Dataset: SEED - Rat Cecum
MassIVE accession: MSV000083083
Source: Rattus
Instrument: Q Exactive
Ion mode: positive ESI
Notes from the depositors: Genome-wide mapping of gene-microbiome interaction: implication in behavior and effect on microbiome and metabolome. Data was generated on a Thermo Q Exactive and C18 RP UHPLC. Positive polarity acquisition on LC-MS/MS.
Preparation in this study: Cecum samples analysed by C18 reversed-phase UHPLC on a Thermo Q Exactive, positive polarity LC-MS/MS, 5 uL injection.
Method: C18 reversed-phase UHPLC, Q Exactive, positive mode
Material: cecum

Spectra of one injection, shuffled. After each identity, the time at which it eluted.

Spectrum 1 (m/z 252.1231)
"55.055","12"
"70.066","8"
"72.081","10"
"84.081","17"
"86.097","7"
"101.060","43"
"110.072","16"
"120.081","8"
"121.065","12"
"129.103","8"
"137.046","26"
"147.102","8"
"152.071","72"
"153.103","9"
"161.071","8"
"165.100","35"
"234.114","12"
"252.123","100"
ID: The ion is C13H18NO4+. Estimated probability 0.99. Retention time: 0.49 min.
Fragment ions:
- 55.055 = C4H7+
- 70.066 = C4H8N+
- 72.081 = C4H10N+
- 84.081 = C5H10N+
- 86.097 = C5H12N+
- 101.060 = C5H9O2+
- 120.081 = C8H10N+
- 121.065 = C8H9O+
- 137.046 = C7H7NO2+•
- 147.102 = C7H15O3+
- 152.071 = C8H10NO2+
- 252.123 = precursor

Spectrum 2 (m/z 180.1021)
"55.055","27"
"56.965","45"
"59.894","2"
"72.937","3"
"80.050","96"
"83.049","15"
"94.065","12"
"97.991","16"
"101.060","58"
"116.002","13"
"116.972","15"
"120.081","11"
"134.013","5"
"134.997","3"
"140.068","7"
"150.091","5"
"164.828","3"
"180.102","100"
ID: The ion is C10H14NO2+. Estimated probability 1.00. Retention time: 2.33 min.
Fragment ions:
- 55.055 = C4H7+
- 80.050 = C5H6N+
- 83.049 = C5H7O+ (loss of C5H7NO)
- 94.065 = C6H8N+ (loss of C4H6O2)
- 101.060 = C5H9O2+ (loss of C5H5N)
- 120.081 = C8H10N+ (loss of C2H4O2)
- 150.091 = C9H12NO+ (loss of CH2O)
- 180.102 = precursor
Possible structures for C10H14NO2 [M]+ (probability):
- carboxybutylpyridinium, O=C(O)CCCC[n+]1ccccc1 (29%)
- other (71%)

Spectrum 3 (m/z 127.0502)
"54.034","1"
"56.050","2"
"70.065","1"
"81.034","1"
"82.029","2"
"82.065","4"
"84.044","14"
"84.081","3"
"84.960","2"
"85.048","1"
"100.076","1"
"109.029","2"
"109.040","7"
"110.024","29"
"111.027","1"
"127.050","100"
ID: C5H6N2O2, seen as [M+H]+. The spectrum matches Thymine, Cc1cnc(O)nc1O (MSI level 2). Compound class: Organoheterocyclic compounds > Diazines. Retention time: 0.47 min.
Fragment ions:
- 54.034 = C3H4N+ (loss of C2H3NO2)
- 56.050 = C3H6N+ (loss of C2HNO2)
- 82.029 = C4H4NO+ (loss of CH3NO)
- 84.044 = C4H6NO+ (loss of HNCO)
- 109.040 = C5H5N2O+ (loss of H2O)
- 110.024 = C5H4NO2+ (loss of NH3)
- 127.050 = precursor

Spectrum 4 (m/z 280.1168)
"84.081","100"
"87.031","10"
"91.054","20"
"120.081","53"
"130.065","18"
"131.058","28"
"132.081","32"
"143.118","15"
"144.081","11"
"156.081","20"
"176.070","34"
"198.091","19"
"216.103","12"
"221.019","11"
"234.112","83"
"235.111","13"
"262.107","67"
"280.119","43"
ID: The ion is C14H18NO5+. Class: Carboxylic acids and derivatives. Estimated probability 0.99. Retention time: 0.51 min.
Fragment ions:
- 84.081 = C5H10N+
- 91.054 = C7H7+
- 120.081 = C8H10N+
- 130.065 = C9H8N+
- 132.081 = C9H10N+
- 144.081 = C10H10N+
- 156.081 = C11H10N+
- 176.070 = C10H10NO2+
- 198.091 = C13H12NO+ (loss of CH6O4)
- 216.103 = C13H14NO2+ (loss of CH2O2 + H2O)
- 234.112 = C13H16NO3+ (loss of CH2O2)
- 262.107 = C14H16NO4+ (loss of H2O)
- 280.119 = precursor

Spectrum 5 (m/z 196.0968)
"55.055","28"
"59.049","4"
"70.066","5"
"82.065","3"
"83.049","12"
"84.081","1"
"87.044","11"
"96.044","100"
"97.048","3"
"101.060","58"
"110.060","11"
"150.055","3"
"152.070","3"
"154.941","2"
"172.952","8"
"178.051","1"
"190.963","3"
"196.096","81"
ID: The ion is C10H14NO3+. Estimated probability 0.99. Retention time: 0.39 min.
Fragment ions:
- 55.055 = C4H7+
- 70.066 = C4H8N+
- 83.049 = C5H7O+
- 87.044 = C4H7O2+
- 96.044 = C5H6NO+
- 101.060 = C5H9O2+ (loss of C5H5NO)
- 110.060 = C6H8NO+ (loss of C4H6O2)
- 196.096 = precursor
Possible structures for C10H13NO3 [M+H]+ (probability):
- 5-(4-oxo-1-pyridinyl)pentanoic acid, O=C(O)CCCCn1ccc(=O)cc1 (7%)
- O=C([O-])CCCC[n+]1cccc(O)c1 (in silico) (3%)
- other (90%)

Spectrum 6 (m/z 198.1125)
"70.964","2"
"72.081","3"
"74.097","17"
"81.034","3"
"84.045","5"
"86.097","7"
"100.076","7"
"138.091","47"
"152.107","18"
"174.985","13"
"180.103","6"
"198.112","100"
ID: The ion is C10H16NO3+. Estimated probability 1.00. Retention time: 0.63 min.
Fragment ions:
- 72.081 = C4H10N+
- 74.097 = C4H12N+
- 81.034 = C5H5O+
- 84.045 = C4H6NO+
- 86.097 = C5H12N+
- 100.076 = C5H10NO+ (loss of C5H6O2)
- 138.091 = C8H12NO+ (loss of C2H4O2)
- 152.107 = C9H14NO+ (loss of CH2O2)
- 180.103 = C10H14NO2+ (loss of H2O)
- 198.112 = precursor

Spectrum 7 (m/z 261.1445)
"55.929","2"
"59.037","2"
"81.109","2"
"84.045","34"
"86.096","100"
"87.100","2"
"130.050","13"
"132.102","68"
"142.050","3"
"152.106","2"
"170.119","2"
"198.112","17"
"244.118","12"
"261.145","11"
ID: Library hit: gamma-Glutamylleucine; C11H20N2O5; [M+H]+; CC(C)CC(N=C(O)CCC(N)C(=O)O)C(=O)O. Regioisomers cannot be ruled out by MS2. Compound class: Carboxylic acids and derivatives. Retention time: 1.02 min.
Fragment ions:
- 84.045 = C4H6NO+
- 86.096 = C5H12N+
- 130.050 = C5H8NO3+
- 132.102 = C6H14NO2+
- 142.050 = C6H8NO3+
- 152.106 = C9H14NO+
- 198.112 = C10H16NO3+ (loss of CH5NO2)
- 244.118 = C11H18NO5+ (loss of NH3)
- 261.145 = precursor

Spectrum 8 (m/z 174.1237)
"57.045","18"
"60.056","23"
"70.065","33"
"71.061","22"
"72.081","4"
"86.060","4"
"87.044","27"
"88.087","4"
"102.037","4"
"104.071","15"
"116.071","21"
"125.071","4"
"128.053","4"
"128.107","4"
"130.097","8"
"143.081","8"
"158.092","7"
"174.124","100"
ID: C7H16N3O2+; most likely C7H15N3O2 as [M+H]+. No structure assigned. Class: Carboxylic acids and derivatives. Estimated probability 0.93. Retention time: 0.39 min.
Fragment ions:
- 57.045 = C2H5N2+
- 70.065 = C4H8N+
- 71.061 = C3H7N2+
- 72.081 = C4H10N+
- 86.060 = C4H8NO+ (loss of C3H8N2O)
- 87.044 = C4H7O2+ (loss of C3H9N3)
- 88.087 = C3H10N3+ (loss of C4H6O2)
- 104.071 = C4H10NO2+ (loss of C3H6N2)
- 116.071 = C5H10NO2+ (loss of C2H6N2)
- 125.071 = C6H9N2O+ (loss of CH7NO)
- 130.097 = C5H12N3O+ (loss of C2H4O)
- 143.081 = C6H11N2O2+ (loss of CH5N)
- 158.092 = C6H12N3O2+ (loss of CH4)
- 174.124 = precursor
Possible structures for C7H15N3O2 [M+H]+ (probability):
- CN=C(NC)NCCCC(=O)O (in silico) (21%)
- other (79%)

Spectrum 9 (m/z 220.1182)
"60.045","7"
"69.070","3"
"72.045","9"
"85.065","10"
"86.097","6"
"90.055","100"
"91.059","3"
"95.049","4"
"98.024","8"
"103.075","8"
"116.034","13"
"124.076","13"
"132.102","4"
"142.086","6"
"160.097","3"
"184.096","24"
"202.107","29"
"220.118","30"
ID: Neutral formula C9H17NO5 ([M+H]+); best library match pantothenic acid, SMILES CC(C)(CO)C(O)C(O)=NCCC(=O)O. (Organooxygen compounds). Retention time: 0.59 min.
Fragment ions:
- 69.070 = C5H9+
- 72.045 = C3H6NO+
- 85.065 = C5H9O+
- 86.097 = C5H12N+
- 90.055 = C3H8NO2+
- 95.049 = C6H7O+
- 98.024 = C4H4NO2+
- 103.075 = C5H11O2+ from *C(O)C(C)(C)CO
- 116.034 = C4H6NO3+ from *C(O)=NCCC(=O)O
- 124.076 = C7H10NO+ (loss of C2H8O4)
- 142.086 = C7H12NO2+ (loss of C2H6O3)
- 160.097 = C7H14NO3+ from *CN=C(O)C(O)C(C)(C)CO
- 184.096 = C9H14NO3+ (loss of 2 H2O)
- 202.107 = C9H16NO4+ (loss of H2O)
- 220.118 = precursor

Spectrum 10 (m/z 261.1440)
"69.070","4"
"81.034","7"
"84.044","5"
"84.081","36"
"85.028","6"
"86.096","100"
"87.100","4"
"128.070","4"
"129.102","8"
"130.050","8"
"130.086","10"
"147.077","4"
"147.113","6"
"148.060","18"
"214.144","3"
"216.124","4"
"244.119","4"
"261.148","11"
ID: Level 3: C11H20N2O5 | [M+H]+ | Leu-Glu or isomer | CC(C)CC(N)C(=O)NC(CCC(=O)O)C(=O)O. (Organic acids and derivatives > Carboxylic acids and derivatives). Retention time: 0.37 min.
Fragment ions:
- 69.070 = C5H9+
- 84.044 = C4H6NO+
- 84.081 = C5H10N+
- 85.028 = C4H5O2+
- 86.096 = C5H12N+
- 129.102 = C6H13N2O+
- 130.050 = C5H8NO3+
- 130.086 = C6H12NO2+
- 147.077 = C5H11N2O3+
- 147.113 = C6H15N2O2+
- 148.060 = C5H10NO4+

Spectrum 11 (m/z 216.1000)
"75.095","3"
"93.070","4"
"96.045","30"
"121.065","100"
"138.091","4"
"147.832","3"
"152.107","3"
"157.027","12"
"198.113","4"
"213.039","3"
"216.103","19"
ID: The ion is C11H15NNaO2+. Another ion of the same compound would help confirm this. Estimated probability 0.95. Retention time: 0.66 min.
Fragment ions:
- 93.070 = C7H9+
- 96.045 = C5H6NO+
- 121.065 = C8H9O+ (loss of C3H6NNaO)
- 138.091 = C8H12NO+ (loss of C3H3NaO)
- 157.027 = C8H6NaO2+ (loss of C3H9N)

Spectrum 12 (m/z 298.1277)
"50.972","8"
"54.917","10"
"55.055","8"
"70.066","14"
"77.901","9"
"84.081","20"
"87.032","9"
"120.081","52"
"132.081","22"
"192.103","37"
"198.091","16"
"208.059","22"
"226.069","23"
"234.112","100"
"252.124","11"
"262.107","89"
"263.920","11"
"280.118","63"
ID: Ion formula probably C14H20NO6+. Estimated probability 0.69. Retention time: 0.53 min.
Fragment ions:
- 55.055 = C4H7+
- 70.066 = C4H8N+
- 84.081 = C5H10N+
- 120.081 = C8H10N+
- 132.081 = C9H10N+
- 192.103 = C11H14NO2+
- 198.091 = C13H12NO+
- 234.112 = C13H16NO3+ (loss of CH2O2 + H2O)
- 252.124 = C13H18NO4+ (loss of CH2O2)
- 262.107 = C14H16NO4+ (loss of 2 H2O)
- 280.118 = C14H18NO5+ (loss of H2O)

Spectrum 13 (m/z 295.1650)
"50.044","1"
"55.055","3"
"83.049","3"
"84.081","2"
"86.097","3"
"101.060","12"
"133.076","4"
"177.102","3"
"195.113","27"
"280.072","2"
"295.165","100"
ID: The ion is C15H23N2O4+. Estimated probability 1.00. Retention time: 2.10 min.
Fragment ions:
- 55.055 = C4H7+
- 83.049 = C5H7O+
- 84.081 = C5H10N+
- 86.097 = C5H12N+
- 101.060 = C5H9O2+
- 133.076 = C8H9N2+
- 177.102 = C10H13N2O+
- 195.113 = C10H15N2O2+
- 295.165 = precursor

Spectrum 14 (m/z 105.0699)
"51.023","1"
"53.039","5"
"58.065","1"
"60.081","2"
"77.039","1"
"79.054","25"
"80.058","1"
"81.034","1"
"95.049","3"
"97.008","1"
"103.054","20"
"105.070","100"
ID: The ion is C8H9+. Estimated probability 1.00. Retention time: 0.62 min.
Fragment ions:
- 53.039 = C4H5+ (loss of C4H4)
- 79.054 = C6H7+ (loss of C2H2)
- 105.070 = precursor

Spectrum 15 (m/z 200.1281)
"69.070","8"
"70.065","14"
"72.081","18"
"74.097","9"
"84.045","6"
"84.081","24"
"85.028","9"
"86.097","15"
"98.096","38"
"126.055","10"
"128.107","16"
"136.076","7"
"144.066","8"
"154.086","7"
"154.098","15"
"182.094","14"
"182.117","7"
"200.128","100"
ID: The ion is C10H18NO3+. Estimated probability 1.00. Retention time: 0.37 min.
Fragment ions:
- 69.070 = C5H9+
- 70.065 = C4H8N+
- 72.081 = C4H10N+
- 74.097 = C4H12N+
- 84.045 = C4H6NO+
- 84.081 = C5H10N+
- 85.028 = C4H5O2+
- 86.097 = C5H12N+
- 98.096 = C6H12N+
- 126.055 = C6H8NO2+ (loss of C4H10O)
- 128.107 = C7H14NO+ (loss of C3H4O2)
- 136.076 = C8H10NO+ (loss of C2H8O2)
- 144.066 = C6H10NO3+ (loss of C4H8)
- 154.086 = C8H12NO2+ (loss of C2H6O)
- 182.094 = C10H14O3+•
- 182.117 = C10H16NO2+ (loss of H2O)
- 200.128 = precursor

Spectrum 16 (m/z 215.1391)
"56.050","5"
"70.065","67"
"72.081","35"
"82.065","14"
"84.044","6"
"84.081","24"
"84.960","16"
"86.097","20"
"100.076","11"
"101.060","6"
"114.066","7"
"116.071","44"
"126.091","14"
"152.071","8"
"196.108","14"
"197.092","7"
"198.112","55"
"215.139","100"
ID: C10H19N2O3+; most likely C10H18N2O3 as [M+H]+. No structure assigned. Class: Carboxylic acids and derivatives. Estimated probability 0.97. Retention time: 0.41 min.
Fragment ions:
- 56.050 = C3H6N+
- 70.065 = C4H8N+
- 72.081 = C4H10N+
- 82.065 = C5H8N+
- 84.044 = C4H6NO+
- 84.081 = C5H10N+
- 86.097 = C5H12N+
- 100.076 = C5H10NO+
- 101.060 = C5H9O2+
- 116.071 = C5H10NO2+ (loss of C5H9NO)
- 126.091 = C7H12NO+ (loss of C3H7NO2)
- 152.071 = C8H10NO2+ (loss of C2H9NO)
- 198.112 = C10H16NO3+ (loss of NH3)
- 215.139 = precursor
Possible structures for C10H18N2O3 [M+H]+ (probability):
- 1-(4-amino-2-methylbutanoyl)pyrrolidine-2-carboxylic acid, CC(CCN)C(=O)N1CCCC1C(=O)O (7%)
- 1-(5-aminopentanoyl)pyrrolidine-2-carboxylic acid, NCCCCC(=O)N1CCCC1C(=O)O (in silico) (6%)
- other (87%)

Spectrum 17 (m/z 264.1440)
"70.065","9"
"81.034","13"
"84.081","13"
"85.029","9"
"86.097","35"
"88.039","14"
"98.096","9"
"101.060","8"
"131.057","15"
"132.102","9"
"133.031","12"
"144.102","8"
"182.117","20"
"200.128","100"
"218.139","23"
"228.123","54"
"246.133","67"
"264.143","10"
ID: C11H22NO6+; most likely C11H21NO6 as [M+H]+. No structure assigned. Class: Carboxylic acids and derivatives. Estimated probability 0.95. Retention time: 0.38 min.
Fragment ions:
- 70.065 = C4H8N+
- 81.034 = C5H5O+
- 84.081 = C5H10N+
- 85.029 = C4H5O2+
- 86.097 = C5H12N+
- 88.039 = C3H6NO2+
- 98.096 = C6H12N+
- 101.060 = C5H9O2+
- 132.102 = C6H14NO2+
- 144.102 = C7H14NO2+
- 182.117 = C10H16NO2+ (loss of CH6O4)
- 200.128 = C10H18NO3+ (loss of CH2O2 + H2O)
- 218.139 = C10H20NO4+ (loss of CH2O2)
- 228.123 = C11H18NO4+ (loss of 2 H2O)
- 246.133 = C11H20NO5+ (loss of H2O)
- 264.143 = precursor
Possible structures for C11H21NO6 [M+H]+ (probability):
- CC(C)CC(NCC(=O)C(O)C(O)CO)C(=O)O (19%)
- CC(C)CC(NCC1(O)OCC(O)C1O)C(=O)O (in silico) (6%)
- other (75%)

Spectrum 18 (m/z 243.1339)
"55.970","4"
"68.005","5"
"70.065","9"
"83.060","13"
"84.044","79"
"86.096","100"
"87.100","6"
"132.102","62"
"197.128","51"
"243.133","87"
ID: The ion is C11H19N2O4+. Class: Carboxylic acids and derivatives. Estimated probability 1.00. Retention time: 0.64 min.
Fragment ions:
- 70.065 = C4H8N+
- 83.060 = C4H7N2+
- 84.044 = C4H6NO+
- 86.096 = C5H12N+
- 132.102 = C6H14NO2+
- 197.128 = C10H17N2O2+ (loss of CH2O2)
- 243.133 = precursor

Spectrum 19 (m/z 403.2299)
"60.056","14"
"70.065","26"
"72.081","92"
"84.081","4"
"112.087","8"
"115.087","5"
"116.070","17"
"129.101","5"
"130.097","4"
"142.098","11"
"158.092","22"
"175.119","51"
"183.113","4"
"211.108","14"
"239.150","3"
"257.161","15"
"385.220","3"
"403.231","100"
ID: C16H31N6O6+; most likely C16H30N6O6 as [M+H]+. No structure assigned. Class: Polypeptides. Estimated probability 0.99. Retention time: 0.42 min.
Fragment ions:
- 70.065 = C4H8N+
- 72.081 = C4H10N+
- 84.081 = C5H10N+
- 112.087 = C5H10N3+
- 115.087 = C5H11N2O+
- 116.070 = C5H10NO2+
- 129.101 = C6H13N2O+
- 130.097 = C5H12N3O+
- 142.098 = C6H12N3O+
- 158.092 = C6H12N3O2+
- 175.119 = C6H15N4O2+
- 183.113 = C9H15N2O2+
- 211.108 = C10H15N2O3+
- 257.161 = C11H21N4O3+
- 403.231 = precursor

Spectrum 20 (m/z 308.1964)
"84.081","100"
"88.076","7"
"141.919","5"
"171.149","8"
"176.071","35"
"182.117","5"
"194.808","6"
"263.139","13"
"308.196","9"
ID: The ion is C16H26N3O3+. Estimated probability 0.98. Retention time: 2.08 min.
Fragment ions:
- 84.081 = C5H10N+
- 88.076 = C4H10NO+
- 171.149 = C9H19N2O+
- 176.071 = C10H10NO2+
- 182.117 = C10H16NO2+
- 263.139 = C14H19N2O3+ (loss of C2H7N)
- 308.196 = precursor

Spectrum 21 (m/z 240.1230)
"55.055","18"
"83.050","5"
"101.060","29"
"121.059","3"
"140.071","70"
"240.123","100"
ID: The ion is C12H18NO4+. Estimated probability 0.99. Retention time: 1.02 min.
Fragment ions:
- 55.055 = C4H7+
- 83.050 = C5H7O+
- 101.060 = C5H9O2+
- 140.071 = C7H10NO2+
- 240.123 = precursor
Possible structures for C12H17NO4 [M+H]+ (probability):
- CCc1c(O)c(=O)ccn1CCCCC(=O)O (in silico) (17%)
- other (83%)

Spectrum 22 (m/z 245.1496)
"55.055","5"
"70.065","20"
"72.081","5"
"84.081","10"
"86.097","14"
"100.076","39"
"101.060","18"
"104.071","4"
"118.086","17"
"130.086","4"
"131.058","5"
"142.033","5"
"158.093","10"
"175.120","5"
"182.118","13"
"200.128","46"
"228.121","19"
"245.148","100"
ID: The ion is C11H21N2O4+. Class: Carboxylic acids and derivatives. Estimated probability 1.00. Retention time: 0.50 min.
Fragment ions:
- 55.055 = C4H7+
- 70.065 = C4H8N+
- 72.081 = C4H10N+
- 84.081 = C5H10N+
- 86.097 = C5H12N+
- 100.076 = C5H10NO+
- 101.060 = C5H9O2+
- 104.071 = C4H10NO2+
- 118.086 = C5H12NO2+
- 130.086 = C6H12NO2+
- 182.118 = C10H16NO2+ (loss of CH5NO2)
- 200.128 = C10H18NO3+ (loss of CH3NO)
- 245.148 = precursor

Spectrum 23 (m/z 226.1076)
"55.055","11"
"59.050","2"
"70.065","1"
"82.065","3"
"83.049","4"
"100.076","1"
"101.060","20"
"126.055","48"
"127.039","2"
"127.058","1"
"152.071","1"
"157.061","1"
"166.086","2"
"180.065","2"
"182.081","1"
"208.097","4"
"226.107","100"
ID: C11H16NO4+; most likely C11H15NO4 as [M+H]+. No structure assigned. Estimated probability 0.95. Retention time: 0.72 min.
Fragment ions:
- 55.055 = C4H7+
- 59.050 = C3H7O+
- 82.065 = C5H8N+
- 83.049 = C5H7O+
- 101.060 = C5H9O2+
- 126.055 = C6H8NO2+
- 127.039 = C6H7O3+ (loss of C5H9NO)
- 208.097 = C11H14NO3+ (loss of H2O)
- 226.107 = precursor
Possible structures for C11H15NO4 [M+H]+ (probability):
- 5-(3-hydroxy-2-methyl-4-oxo-1-pyridinyl)pentanoic acid, Cc1c(O)c(=O)ccn1CCCCC(=O)O (17%)
- Cc1cc(O)cc(=O)n1CCCCC(=O)O (in silico) (6%)
- other (77%)

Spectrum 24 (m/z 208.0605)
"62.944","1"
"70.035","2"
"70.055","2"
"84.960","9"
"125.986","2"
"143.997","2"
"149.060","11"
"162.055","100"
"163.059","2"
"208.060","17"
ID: C10H10NO4+; most likely C10H9NO4 as [M+H]+. No structure assigned. Estimated probability 0.92. Retention time: 1.43 min.
Fragment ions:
- 149.060 = C9H9O2+ (loss of CHNO2)
- 162.055 = C9H8NO2+ (loss of CH2O2)
- 208.060 = precursor
